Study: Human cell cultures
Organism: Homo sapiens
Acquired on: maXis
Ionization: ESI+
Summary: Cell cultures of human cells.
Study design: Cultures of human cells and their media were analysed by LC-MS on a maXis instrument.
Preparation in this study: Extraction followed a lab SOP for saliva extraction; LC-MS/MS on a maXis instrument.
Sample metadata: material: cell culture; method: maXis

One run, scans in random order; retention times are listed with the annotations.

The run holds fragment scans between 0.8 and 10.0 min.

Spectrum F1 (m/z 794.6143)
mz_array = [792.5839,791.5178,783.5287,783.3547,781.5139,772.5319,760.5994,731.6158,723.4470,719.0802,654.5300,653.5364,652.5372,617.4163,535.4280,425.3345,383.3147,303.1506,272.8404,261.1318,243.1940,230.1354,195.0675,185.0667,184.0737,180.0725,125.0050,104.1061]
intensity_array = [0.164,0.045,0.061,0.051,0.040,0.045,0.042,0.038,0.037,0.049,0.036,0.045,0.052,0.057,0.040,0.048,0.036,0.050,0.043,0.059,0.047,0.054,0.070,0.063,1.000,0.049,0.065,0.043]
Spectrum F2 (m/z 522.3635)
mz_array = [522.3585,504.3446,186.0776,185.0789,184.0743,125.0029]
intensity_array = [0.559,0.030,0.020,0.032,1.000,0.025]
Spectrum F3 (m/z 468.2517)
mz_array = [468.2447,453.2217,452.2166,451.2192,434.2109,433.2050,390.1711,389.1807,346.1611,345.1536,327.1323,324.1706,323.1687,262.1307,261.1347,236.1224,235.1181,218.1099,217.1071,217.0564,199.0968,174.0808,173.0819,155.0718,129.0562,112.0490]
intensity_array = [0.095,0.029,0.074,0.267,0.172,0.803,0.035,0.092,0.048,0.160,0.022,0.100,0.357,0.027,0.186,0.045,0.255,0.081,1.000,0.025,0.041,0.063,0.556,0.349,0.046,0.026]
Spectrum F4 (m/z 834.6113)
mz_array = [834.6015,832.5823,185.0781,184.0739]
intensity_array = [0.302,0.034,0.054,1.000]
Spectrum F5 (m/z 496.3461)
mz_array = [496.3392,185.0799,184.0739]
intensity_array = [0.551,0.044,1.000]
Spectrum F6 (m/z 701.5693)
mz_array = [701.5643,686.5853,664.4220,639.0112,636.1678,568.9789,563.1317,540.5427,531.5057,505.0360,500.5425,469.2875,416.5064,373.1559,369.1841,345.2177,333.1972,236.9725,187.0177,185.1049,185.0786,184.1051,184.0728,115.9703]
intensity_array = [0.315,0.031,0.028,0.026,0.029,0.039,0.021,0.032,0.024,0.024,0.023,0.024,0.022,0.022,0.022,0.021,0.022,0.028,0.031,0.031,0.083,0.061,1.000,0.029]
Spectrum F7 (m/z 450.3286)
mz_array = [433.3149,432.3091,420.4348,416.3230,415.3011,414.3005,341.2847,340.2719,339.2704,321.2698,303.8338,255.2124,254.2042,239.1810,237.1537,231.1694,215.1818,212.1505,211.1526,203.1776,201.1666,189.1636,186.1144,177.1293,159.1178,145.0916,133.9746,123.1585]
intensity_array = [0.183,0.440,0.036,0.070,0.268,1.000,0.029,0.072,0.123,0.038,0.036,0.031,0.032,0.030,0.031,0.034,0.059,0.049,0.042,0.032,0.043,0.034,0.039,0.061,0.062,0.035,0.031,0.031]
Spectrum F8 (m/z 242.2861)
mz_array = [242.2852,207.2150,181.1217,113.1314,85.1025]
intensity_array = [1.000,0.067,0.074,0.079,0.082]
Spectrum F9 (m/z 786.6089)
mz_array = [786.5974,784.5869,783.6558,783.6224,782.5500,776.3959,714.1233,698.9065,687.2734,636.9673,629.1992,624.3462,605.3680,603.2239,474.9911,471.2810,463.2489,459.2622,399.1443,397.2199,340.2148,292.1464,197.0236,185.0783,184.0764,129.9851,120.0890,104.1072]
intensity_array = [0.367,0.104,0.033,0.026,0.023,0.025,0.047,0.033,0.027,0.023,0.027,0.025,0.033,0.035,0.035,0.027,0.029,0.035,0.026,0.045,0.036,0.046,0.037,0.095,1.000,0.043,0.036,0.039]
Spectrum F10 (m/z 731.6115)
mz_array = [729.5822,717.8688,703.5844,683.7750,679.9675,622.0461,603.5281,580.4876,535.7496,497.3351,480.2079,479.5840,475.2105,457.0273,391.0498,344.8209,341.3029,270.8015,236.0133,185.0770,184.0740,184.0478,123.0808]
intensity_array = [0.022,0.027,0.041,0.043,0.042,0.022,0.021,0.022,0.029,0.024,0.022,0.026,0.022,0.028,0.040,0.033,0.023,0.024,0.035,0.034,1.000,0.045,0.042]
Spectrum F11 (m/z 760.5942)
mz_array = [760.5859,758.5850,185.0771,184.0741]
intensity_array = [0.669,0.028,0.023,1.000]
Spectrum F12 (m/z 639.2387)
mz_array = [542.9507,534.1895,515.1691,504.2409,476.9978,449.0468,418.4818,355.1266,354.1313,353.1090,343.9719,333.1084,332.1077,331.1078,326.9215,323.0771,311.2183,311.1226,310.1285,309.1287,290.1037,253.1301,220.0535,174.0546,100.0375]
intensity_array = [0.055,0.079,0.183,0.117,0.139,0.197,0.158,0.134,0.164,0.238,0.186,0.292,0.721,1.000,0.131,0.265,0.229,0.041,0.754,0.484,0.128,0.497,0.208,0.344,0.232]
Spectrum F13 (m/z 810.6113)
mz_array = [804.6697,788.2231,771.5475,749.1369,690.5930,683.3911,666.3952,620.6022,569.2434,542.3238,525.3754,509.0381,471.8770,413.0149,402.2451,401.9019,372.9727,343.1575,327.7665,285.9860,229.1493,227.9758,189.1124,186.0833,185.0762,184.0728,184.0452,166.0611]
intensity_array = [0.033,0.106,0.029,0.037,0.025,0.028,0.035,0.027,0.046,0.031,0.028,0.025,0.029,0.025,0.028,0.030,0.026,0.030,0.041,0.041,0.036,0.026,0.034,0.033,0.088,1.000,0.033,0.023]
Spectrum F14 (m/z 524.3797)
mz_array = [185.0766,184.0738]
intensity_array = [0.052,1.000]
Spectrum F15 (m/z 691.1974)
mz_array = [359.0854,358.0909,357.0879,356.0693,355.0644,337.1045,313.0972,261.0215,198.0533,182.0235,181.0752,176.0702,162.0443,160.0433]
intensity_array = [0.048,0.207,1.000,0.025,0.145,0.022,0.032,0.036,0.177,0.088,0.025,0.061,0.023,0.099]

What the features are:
F1 (794.6143): ether phosphatidylcholine; PC O-38:5; C46H84NO7P; [M+H]+. Sum composition; the individual chains are not resolved. Elutes at 7.8 min.
Peaks:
535.4280 = C33H60O3P+
243.1940 = C14H27O3+
195.0675 = C10H11O4+
184.0737 = C5H15NO4P+
104.1061 = C5H14NO+
F2 (522.3635): Ion formula C26H53NO7P+; adduct and structure open. Class: Glycerophospholipids. Confidence 1.00. Elutes at 6.0 min.
Peaks:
522.3585 = C26H53NO7P+ precursor
184.0743 = C5H15NO4P+
F3 (468.2517): Ion C20H38NO11+, likely [M+NH4]+ of C20H34O11; structure open. Class: Carboxylic acids and derivatives. Confidence 0.99. Elutes at 3.4 min.
Peaks:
468.2447 = C20H38NO11+ precursor
452.2166 = C19H34NO11+ (loss of CH4)
451.2192 = C20H35O11+ (loss of NH3)
433.2050 = C20H33O10+ (loss of H2O + NH3)
389.1807 = C18H29O9+ (loss of C2H9NO2)
323.1687 = C14H27O8+
261.1347 = C12H21O6+
235.1181 = C10H19O6+
217.1071 = C10H17O5+
199.0968 = C10H15O4+
173.0819 = C8H13O4+
155.0718 = C8H11O3+
129.0562 = C6H9O3+
Chance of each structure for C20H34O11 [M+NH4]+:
O=C(O)CCCCC(=O)OCCOCCOC(=O)CCCCC(=O)OCCOCCO (in silico) 0.06
O=C(O)CCCCC(=O)OCCOCCOCCOCCOC(=O)CCCCC(=O)O 0.04
other 0.90
F4 (834.6113): [M+H]+ of PC 40:6, C48H84NO8P. Confidence 0.98. Elutes at 8.2 min.
Peaks:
834.6015 = C48H85NO8P+ precursor
184.0739 = C5H15NO4P+
F5 (496.3461): Ion formula C24H51NO7P+; adduct and structure open. Class: Glycerophospholipids. Elutes at 5.9 min.
Peaks:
496.3392 = C24H51NO7P+ precursor
184.0739 = C5H15NO4P+
F6 (701.5693): [M+H]+ of SM 34:2;O2, C39H77N2O6P. Elutes at 7.3 min.
Peaks:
701.5643 = C39H78N2O6P+ precursor
184.0728 = C5H15NO4P+
F7 (450.3286): [M+H]+ of C26H43NO5: Glycoursodeoxycholic acid, CC(CCC(=O)NCC(=O)O)C1CCC2C3C(O)CC4CC(O)CCC4(C)C3CCC12C, or an isomer much like it. Class: Steroids and steroid derivatives. Elutes at 4.7 min.
Peaks:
432.3091 = C26H42NO4+ (loss of H2O)
414.3005 = C26H40NO3+ (loss of 2 H2O)
339.2704 = C24H35O+
215.1818 = C16H23+
201.1666 = C15H21+
177.1293 = C12H17O+
159.1178 = C12H15+
F8 (242.2861): Ion formula C16H36N+; adduct and structure open. Confidence 1.00. Elutes at 5.5 min.
Peaks:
242.2852 = C16H36N+ precursor
113.1314 = C8H17+
85.1025 = C6H13+
F9 (786.6089): Lipid: PC 36:2 (C44H84NO8P, [M+H]+). Elutes at 6.4 min.
Peaks:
786.5974 = C44H85NO8P+ precursor
184.0764 = C12H10NO+
F10 (731.6115): [M+H]+ of SM 36:1;O2, C41H83N2O6P (rule-based lipid annotation). Sum composition; the individual chains are not resolved. Elutes at 6.4 min.
Peaks:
703.5844 = C39H80N2O6P+ (loss of C2H4)
184.0740 = C5H15NO4P+
123.0808 = C8H11O+
F11 (760.5942): PC 34:1, C42H82NO8P, [M+H]+; phosphatidylcholine by its class-specific fragments. Elutes at 6.5 min.
Peaks:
760.5859 = C42H83NO8P+ precursor
184.0741 = C5H15NO4P+
F12 (639.2387): Ion formula C30H40N4NaO6S2+; adduct and structure open. This ion alone may not settle the call. Elutes at 2.9 min.
Peaks:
449.0468 = C22H18NaO5S2+
100.0375 = C2H7NNaO2+
F13 (810.6113): phosphatidylcholine; PC 38:4; C46H84NO8P; [M+H]+. Elutes at 6.5 min.
Peaks:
184.0728 = C5H15NO4P+
F14 (524.3797): Ion formula C26H55NO7P+; adduct and structure open. Class: Glycerophospholipids. Confidence 1.00. Elutes at 6.6 min.
Peaks:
184.0738 = C5H15NO4P+
F15 (691.1974): Ion formula C32H36N4NaO8S2+; adduct and structure open. Class: Peptidomimetics. Elutes at 3.7 min.
Peaks:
160.0433 = C6H10NO2S+
Chance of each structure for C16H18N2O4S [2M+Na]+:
Penicillin G, CC1(C)SC2C(NC(=O)Cc3ccccc3)C(=O)N2C1C(=O)O 0.30
other 0.70
